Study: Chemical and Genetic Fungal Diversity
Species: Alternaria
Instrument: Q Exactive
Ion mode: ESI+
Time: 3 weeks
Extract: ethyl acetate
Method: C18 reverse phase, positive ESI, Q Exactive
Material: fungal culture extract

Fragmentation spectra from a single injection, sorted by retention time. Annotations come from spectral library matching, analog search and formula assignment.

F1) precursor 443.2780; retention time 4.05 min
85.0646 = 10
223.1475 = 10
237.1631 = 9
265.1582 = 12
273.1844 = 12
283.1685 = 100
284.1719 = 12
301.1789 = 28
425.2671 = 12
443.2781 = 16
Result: The ion is C27H39O5+. Likely class: Steroids and steroid derivatives.
Peaks: 85.0646: C5H9O+ | 223.1475: C17H19+ | 237.1631: C18H21+ | 265.1582: C19H21O+ | 273.1844: C18H25O2+ | 283.1685: C19H23O2+ | 301.1789: C19H25O3+ | 425.2671: C27H37O4+ | 443.2781: C27H39O5+ precursor

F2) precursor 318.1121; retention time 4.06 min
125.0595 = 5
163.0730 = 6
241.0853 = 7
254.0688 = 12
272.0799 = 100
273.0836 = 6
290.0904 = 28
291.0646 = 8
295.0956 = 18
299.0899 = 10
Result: Unknown.

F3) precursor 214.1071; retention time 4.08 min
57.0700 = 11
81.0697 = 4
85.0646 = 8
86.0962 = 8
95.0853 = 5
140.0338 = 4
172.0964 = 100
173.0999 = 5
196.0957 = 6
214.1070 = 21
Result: The ion is C10H16NO4+.
Peaks: 57.0700: C4H9+ | 81.0697: C6H9+ | 85.0646: C5H9O+ | 86.0962: C5H12N+ | 95.0853: C7H11+ | 140.0338: C6H6NO3+ | 172.0964: C8H14NO3+ | 196.0957: C10H14NO3+ | 214.1070: C10H16NO4+ precursor

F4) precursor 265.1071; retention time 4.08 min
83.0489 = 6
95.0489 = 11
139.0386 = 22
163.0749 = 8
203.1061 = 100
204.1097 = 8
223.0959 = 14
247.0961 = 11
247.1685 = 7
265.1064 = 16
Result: The ion is C14H17O5+.
Peaks: 83.0489: C5H7O+ | 95.0489: C6H7O+ | 139.0386: C7H7O3+ | 163.0749: C10H11O2+ | 203.1061: C13H15O2+ | 223.0959: C12H15O4+ | 247.0961: C14H15O4+ | 265.1064: C14H17O5+ precursor

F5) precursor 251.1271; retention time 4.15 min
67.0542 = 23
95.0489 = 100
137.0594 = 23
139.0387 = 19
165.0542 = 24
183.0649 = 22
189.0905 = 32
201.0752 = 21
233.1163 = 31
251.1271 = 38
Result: Ion C14H19O4+, likely [M+H]+ of C14H18O4; structure open.
Possible structures for C14H18O4 [M+H]+ (probability): 15% CC=CC=CC(=O)CCC1(C)OC(O)=C(C)C1=O | 3% CC=CC=CC(=O)C1CC(C)(O)C(O)=C(C)C1=O (in silico) | 82% not listed
Peaks: 67.0542: C5H7+ | 95.0489: C6H7O+ | 137.0594: C8H9O2+ | 139.0387: C7H7O3+ | 165.0542: C9H9O3+ | 183.0649: C9H11O4+ | 189.0905: C12H13O2+ | 233.1163: C14H17O3+ | 251.1271: C14H19O4+ precursor

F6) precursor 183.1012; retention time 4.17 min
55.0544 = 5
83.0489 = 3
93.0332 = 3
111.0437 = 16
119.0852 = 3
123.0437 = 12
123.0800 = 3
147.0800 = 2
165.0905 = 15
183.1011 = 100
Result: Ion C10H15O3+, likely [M+H]+ of C10H14O3; structure open.
Peaks: 55.0544: C4H7+ | 83.0489: C5H7O+ | 93.0332: C6H5O+ | 111.0437: C6H7O2+ | 119.0852: C9H11+ | 123.0437: C7H7O2+ | 123.0800: C8H11O+ | 147.0800: C10H11O+ | 165.0905: C10H13O2+ | 183.1011: C10H15O3+ precursor

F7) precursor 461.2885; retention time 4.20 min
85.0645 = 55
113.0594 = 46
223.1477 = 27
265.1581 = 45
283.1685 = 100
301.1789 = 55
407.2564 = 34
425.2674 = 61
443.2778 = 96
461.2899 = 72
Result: The ion is C27H41O6+.
Peaks: 85.0645: C5H9O+ | 113.0594: C6H9O2+ | 223.1477: C17H19+ | 283.1685: C19H23O2+ | 301.1789: C19H25O3+ | 407.2564: C27H35O3+ | 425.2674: C27H37O4+ | 443.2778: C27H39O5+ | 461.2899: C27H41O6+ precursor

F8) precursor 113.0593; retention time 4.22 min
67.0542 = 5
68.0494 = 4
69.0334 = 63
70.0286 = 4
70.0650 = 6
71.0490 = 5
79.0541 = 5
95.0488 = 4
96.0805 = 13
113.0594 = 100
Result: The ion is C6H9O2+.
Possible structures for C6H10O3 [M+H-H2O]+ (probability): 39% (Hydroxyethyl)methacrylate, C=C(C)C(=O)OCCO | 61% not listed
Peaks: 67.0542: C5H7+ | 69.0334: C4H5O+ | 71.0490: C4H7O+ | 95.0488: C6H7O+ | 113.0594: C6H9O2+ precursor

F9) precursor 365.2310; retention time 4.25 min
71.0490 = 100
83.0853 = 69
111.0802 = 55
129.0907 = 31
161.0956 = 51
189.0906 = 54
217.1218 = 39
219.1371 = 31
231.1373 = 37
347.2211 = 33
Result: The ion is C21H33O5+.
Peaks: 71.0490: C4H7O+ | 83.0853: C6H11+ | 111.0802: C7H11O+ | 129.0907: C7H13O2+ | 161.0956: C11H13O+ | 189.0906: C12H13O2+ | 217.1218: C14H17O2+ | 219.1371: C14H19O2+ | 231.1373: C15H19O2+ | 347.2211: C21H31O4+

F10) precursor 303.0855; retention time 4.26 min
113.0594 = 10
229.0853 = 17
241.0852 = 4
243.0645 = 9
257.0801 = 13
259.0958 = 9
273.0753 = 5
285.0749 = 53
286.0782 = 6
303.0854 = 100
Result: Ion C16H15O6+, likely [M+H]+ of C16H14O6; structure open.
Peaks: 113.0594: C6H9O2+ | 229.0853: C14H13O3+ | 241.0852: C15H13O3+ | 243.0645: C14H11O4+ | 257.0801: C15H13O4+ | 259.0958: C15H15O4+ | 273.0753: C15H13O5+ | 285.0749: C16H13O5+ | 303.0854: C16H15O6+ precursor

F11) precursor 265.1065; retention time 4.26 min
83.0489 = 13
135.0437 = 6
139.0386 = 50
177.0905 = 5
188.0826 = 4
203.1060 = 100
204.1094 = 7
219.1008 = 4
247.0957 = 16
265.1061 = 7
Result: The ion is C14H17O5+.
Peaks: 83.0489: C5H7O+ | 135.0437: C8H7O2+ | 139.0386: C7H7O3+ | 177.0905: C11H13O2+ | 203.1060: C13H15O2+ | 219.1008: C13H15O3+ | 247.0957: C14H15O4+ | 265.1061: C14H17O5+ precursor

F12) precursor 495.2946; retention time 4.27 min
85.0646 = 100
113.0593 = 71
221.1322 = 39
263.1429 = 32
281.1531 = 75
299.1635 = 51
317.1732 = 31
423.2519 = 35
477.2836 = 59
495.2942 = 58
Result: Ion C27H43O8+, likely [M+H]+ of C27H42O8; structure open.
Peaks: 85.0646: C5H9O+ | 113.0593: C6H9O2+ | 221.1322: C17H17+ | 263.1429: C19H19O+ | 317.1732: C19H25O4+ | 423.2519: C27H35O4+ | 477.2836: C27H41O7+ | 495.2942: C27H43O8+ precursor

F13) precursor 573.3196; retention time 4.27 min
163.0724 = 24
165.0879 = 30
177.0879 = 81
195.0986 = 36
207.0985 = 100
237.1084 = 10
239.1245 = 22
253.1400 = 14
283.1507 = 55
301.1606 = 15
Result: No annotation.

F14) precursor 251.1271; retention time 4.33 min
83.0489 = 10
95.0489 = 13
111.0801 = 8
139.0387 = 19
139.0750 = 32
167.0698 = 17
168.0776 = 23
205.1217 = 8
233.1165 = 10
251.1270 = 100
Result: Ion C14H19O4+, likely [M+H]+ of C14H18O4; structure open.
Peaks: 83.0489: C5H7O+ | 95.0489: C6H7O+ | 111.0801: C7H11O+ | 139.0387: C7H7O3+ | 139.0750: C8H11O2+ | 167.0698: C9H11O3+ | 168.0776: C9H12O3+• | 205.1217: C13H17O2+ | 233.1165: C14H17O3+ | 251.1270: C14H19O4+ precursor

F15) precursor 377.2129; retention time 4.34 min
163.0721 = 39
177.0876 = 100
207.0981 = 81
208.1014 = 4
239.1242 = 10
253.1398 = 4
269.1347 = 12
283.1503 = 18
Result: C14H28N6O6, [M+H]+, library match (level 2). SMILES COCN(CO)c1nc(N(COC)COC)nc(N(COC)COC)n1.
Peaks: 163.0721: C6H7N6+ | 177.0876: C7H9N6+ | 207.0981: C8H11N6O+ | 283.1503: C11H19N6O3+

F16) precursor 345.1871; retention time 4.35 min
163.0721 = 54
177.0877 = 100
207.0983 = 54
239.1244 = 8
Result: The ion is C13H25N6O5+. This ion alone may not settle the call.
Peaks: 163.0721: C6H7N6+ | 177.0877: C7H9N6+ | 239.1244: C9H15N6O2+

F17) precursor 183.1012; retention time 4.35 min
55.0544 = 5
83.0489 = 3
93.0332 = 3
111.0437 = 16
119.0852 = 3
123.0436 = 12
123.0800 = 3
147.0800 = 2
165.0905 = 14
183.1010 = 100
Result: The ion is C10H15O3+.
Peaks: 55.0544: C4H7+ | 83.0489: C5H7O+ | 93.0332: C6H5O+ | 111.0437: C6H7O2+ | 119.0852: C9H11+ | 123.0436: C7H7O2+ | 123.0800: C8H11O+ | 147.0800: C10H11O+ | 165.0905: C10H13O2+ | 183.1010: C10H15O3+ precursor

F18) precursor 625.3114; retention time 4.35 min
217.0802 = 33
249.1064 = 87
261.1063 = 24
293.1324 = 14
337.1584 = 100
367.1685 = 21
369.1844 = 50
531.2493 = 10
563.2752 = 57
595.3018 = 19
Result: Not annotated.

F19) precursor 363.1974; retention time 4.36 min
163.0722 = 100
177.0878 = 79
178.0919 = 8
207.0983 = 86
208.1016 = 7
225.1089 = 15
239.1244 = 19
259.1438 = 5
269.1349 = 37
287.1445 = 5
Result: Ion C13H27N6O6+, likely [M+H]+ of C13H26N6O6; structure open.
Possible structures for C13H26N6O6 [M+H]+ (probability): 46% COCN(CO)c1nc(N(CO)COC)nc(N(COC)COC)n1 | 23% COCN(COC)c1nc(N(CO)CO)nc(N(COC)COC)n1 | 31% not listed
Peaks: 163.0722: C6H7N6+ | 177.0878: C7H9N6+ | 269.1349: C10H17N6O3+

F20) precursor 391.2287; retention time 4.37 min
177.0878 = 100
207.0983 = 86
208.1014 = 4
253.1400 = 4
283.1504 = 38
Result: Neutral formula C15H30N6O6 ([M+H]+); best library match Hexa(methoxymethyl)melamine, SMILES COCN(COC)c1nc(N(COC)COC)nc(N(COC)COC)n1.
Peaks: 177.0878: C7H9N6+ | 207.0983: C8H11N6O+

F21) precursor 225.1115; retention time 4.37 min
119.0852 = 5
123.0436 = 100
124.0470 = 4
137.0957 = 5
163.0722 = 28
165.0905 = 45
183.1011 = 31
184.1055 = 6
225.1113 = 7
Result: Ion C12H17O4+, likely [M+H]+ of C12H16O4; structure open.
Peaks: 119.0852: C9H11+ | 123.0436: C7H7O2+ | 137.0957: C9H13O+ | 165.0905: C10H13O2+ | 183.1011: C10H15O3+ | 225.1113: C12H17O4+ precursor

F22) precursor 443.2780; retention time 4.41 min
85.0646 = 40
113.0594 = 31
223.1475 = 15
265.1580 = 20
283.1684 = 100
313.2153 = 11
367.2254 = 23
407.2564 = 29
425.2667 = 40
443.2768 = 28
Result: The ion is C27H39O5+.
Peaks: 85.0646: C5H9O+ | 113.0594: C6H9O2+ | 223.1475: C17H19+ | 265.1580: C19H21O+ | 283.1684: C19H23O2+ | 313.2153: C21H29O2+ | 367.2254: C24H31O3+ | 407.2564: C27H35O3+ | 425.2667: C27H37O4+ | 443.2768: C27H39O5+ precursor

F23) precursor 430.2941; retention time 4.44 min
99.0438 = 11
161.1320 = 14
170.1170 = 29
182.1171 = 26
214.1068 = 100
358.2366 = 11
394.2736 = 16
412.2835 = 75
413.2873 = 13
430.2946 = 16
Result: [M+H]+ of C26H39NO4; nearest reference C1C(C)CC2C=CC(C3(C)OC3C)C(C(=O)c3c(O)c(C(C)CC)n(C)c3O)C2C1C, or a close isomer.
Peaks: 161.1320: C12H17+ | 170.1170: C9H16NO2+ | 182.1171: C10H16NO2+ | 214.1068: C10H16NO4+ | 358.2366: C22H32NO3+ | 394.2736: C26H36NO2+ | 412.2835: C26H38NO3+ | 430.2946: C26H40NO4+ precursor

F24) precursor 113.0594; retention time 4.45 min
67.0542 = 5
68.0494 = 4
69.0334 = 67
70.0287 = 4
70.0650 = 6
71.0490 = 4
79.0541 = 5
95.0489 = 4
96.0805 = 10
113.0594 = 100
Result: The ion is C6H9O2+.
Possible structures for C6H10O3 [M+H-H2O]+ (probability): 39% (Hydroxyethyl)methacrylate, C=C(C)C(=O)OCCO | 61% not listed
Peaks: 67.0542: C5H7+ | 69.0334: C4H5O+ | 71.0490: C4H7O+ | 95.0489: C6H7O+ | 113.0594: C6H9O2+ precursor

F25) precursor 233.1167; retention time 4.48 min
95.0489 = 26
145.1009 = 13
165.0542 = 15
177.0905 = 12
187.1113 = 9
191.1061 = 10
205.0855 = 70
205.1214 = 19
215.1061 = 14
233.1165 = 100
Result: The ion is C14H17O3+. May be an in-source fragment.
Peaks: 95.0489: C6H7O+ | 145.1009: C11H13+ | 165.0542: C9H9O3+ | 177.0905: C11H13O2+ | 187.1113: C13H15O+ | 191.1061: C12H15O2+ | 205.0855: C12H13O3+ | 205.1214: C13H17O2+ | 215.1061: C14H15O2+ | 233.1165: C14H17O3+ precursor

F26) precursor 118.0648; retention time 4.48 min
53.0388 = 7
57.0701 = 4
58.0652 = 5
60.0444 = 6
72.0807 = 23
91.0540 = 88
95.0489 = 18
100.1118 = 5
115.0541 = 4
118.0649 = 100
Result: The ion is C8H8N+.
Peaks: 53.0388: C4H5+ | 91.0540: C7H7+ | 118.0649: C8H8N+ precursor

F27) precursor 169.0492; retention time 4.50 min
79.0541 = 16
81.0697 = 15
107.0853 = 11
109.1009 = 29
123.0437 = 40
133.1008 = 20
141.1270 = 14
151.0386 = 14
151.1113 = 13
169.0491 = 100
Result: The ion is C8H9O4+.
Peaks: 79.0541: C6H7+ | 81.0697: C6H9+ | 123.0437: C7H7O2+ | 151.0386: C8H7O3+ | 169.0491: C8H9O4+ precursor

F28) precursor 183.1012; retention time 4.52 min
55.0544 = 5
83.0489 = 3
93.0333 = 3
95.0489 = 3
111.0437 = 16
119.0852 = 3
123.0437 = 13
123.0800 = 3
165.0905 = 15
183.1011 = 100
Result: The ion is C10H15O3+.
Peaks: 55.0544: C4H7+ | 83.0489: C5H7O+ | 93.0333: C6H5O+ | 95.0489: C6H7O+ | 111.0437: C6H7O2+ | 119.0852: C9H11+ | 123.0437: C7H7O2+ | 123.0800: C8H11O+ | 165.0905: C10H13O2+ | 183.1011: C10H15O3+ precursor

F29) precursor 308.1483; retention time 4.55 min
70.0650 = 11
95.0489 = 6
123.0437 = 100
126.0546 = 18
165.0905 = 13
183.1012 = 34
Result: The ion is C16H22NO5+.
Peaks: 70.0650: C4H8N+ | 95.0489: C6H7O+ | 123.0437: C7H7O2+ | 126.0546: C6H8NO2+ | 165.0905: C10H13O2+ | 183.1012: C10H15O3+

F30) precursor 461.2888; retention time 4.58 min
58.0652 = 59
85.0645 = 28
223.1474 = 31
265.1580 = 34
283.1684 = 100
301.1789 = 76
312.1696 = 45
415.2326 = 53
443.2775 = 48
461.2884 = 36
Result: The ion is C27H41O6+.
Peaks: 85.0645: C5H9O+ | 223.1474: C17H19+ | 283.1684: C19H23O2+ | 301.1789: C19H25O3+ | 443.2775: C27H39O5+ | 461.2884: C27H41O6+ precursor

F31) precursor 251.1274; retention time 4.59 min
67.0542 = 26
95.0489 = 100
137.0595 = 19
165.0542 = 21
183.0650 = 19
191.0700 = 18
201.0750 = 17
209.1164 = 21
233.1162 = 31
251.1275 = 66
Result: Ion C14H19O4+, likely [M+H]+ of C14H18O4; structure open.
Possible structures for C14H18O4 [M+H]+ (probability): 15% CC=CC=CC(=O)CCC1(C)OC(O)=C(C)C1=O | 3% CC=CC=CC(=O)C1CC(C)(O)C(O)=C(C)C1=O (in silico) | 82% not listed
Peaks: 67.0542: C5H7+ | 95.0489: C6H7O+ | 137.0595: C8H9O2+ | 165.0542: C9H9O3+ | 183.0650: C9H11O4+ | 191.0700: C11H11O3+ | 209.1164: C12H17O3+ | 233.1162: C14H17O3+ | 251.1275: C14H19O4+ precursor

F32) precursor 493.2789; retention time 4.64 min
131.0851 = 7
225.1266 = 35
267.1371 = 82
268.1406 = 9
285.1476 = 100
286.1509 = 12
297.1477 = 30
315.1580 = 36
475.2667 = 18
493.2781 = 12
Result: Ion C27H41O8+, likely [M+H]+ of C27H40O8; structure open.
Peaks: 131.0851: C10H11+ | 225.1266: C16H17O+ | 267.1371: C18H19O2+ | 285.1476: C18H21O3+ | 315.1580: C19H23O4+ | 475.2667: C27H39O7+ | 493.2781: C27H41O8+ precursor

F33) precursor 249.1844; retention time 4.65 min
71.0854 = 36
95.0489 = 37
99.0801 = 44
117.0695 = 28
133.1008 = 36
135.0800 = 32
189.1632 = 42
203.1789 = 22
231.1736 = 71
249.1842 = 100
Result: The ion is C16H25O2+.
Peaks: 71.0854: C5H11+ | 95.0489: C6H7O+ | 99.0801: C6H11O+ | 117.0695: C9H9+ | 133.1008: C10H13+ | 135.0800: C9H11O+ | 189.1632: C14H21+ | 203.1789: C15H23+ | 231.1736: C16H23O+ | 249.1842: C16H25O2+ precursor

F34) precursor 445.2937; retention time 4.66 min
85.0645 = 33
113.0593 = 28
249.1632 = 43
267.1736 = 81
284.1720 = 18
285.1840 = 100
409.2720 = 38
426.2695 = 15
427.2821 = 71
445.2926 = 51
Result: The ion is C27H41O5+.
Peaks: 85.0645: C5H9O+ | 113.0593: C6H9O2+ | 267.1736: C19H23O+ | 285.1840: C19H25O2+ | 409.2720: C27H37O3+ | 427.2821: C27H39O4+ | 445.2926: C27H41O5+ precursor

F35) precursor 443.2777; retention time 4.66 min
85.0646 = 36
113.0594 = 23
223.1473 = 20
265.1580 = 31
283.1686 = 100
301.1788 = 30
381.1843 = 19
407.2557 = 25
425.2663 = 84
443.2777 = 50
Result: The ion is C27H39O5+.
Peaks: 85.0646: C5H9O+ | 113.0594: C6H9O2+ | 223.1473: C17H19+ | 265.1580: C19H21O+ | 283.1686: C19H23O2+ | 301.1788: C19H25O3+ | 407.2557: C27H35O3+ | 425.2663: C27H37O4+ | 443.2777: C27H39O5+ precursor

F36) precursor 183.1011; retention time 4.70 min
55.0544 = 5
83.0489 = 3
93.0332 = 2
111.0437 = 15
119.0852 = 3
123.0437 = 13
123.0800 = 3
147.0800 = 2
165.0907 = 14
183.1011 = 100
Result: The ion is C10H15O3+.
Peaks: 55.0544: C4H7+ | 83.0489: C5H7O+ | 93.0332: C6H5O+ | 111.0437: C6H7O2+ | 119.0852: C9H11+ | 123.0437: C7H7O2+ | 123.0800: C8H11O+ | 147.0800: C10H11O+ | 165.0907: C10H13O2+ | 183.1011: C10H15O3+ precursor

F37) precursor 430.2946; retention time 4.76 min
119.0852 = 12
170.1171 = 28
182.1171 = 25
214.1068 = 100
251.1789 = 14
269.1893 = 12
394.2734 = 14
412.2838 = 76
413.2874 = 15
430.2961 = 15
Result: Level 3: C26H39NO4 | [M+H]+ | CCC(C)c1c(O)c(C(=O)C2C3C(C)CC(C)CC3C=CC2C2(C)OC2C)c(O)n1C or isomer.
Peaks: 119.0852: C9H11+ | 170.1171: C9H16NO2+ | 182.1171: C10H16NO2+ | 214.1068: C10H16NO4+ | 394.2734: C26H36NO2+ | 412.2838: C26H38NO3+ | 430.2961: C26H40NO4+ precursor

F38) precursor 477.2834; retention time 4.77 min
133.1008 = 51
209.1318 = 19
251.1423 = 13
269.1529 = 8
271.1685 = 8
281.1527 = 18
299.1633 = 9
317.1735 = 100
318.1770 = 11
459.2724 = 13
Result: The ion is C27H41O7+.
Peaks: 133.1008: C10H13+ | 209.1318: C16H17+ | 251.1423: C18H19O+ | 269.1529: C18H21O2+ | 271.1685: C18H23O2+ | 299.1633: C19H23O3+ | 317.1735: C19H25O4+ | 459.2724: C27H39O6+
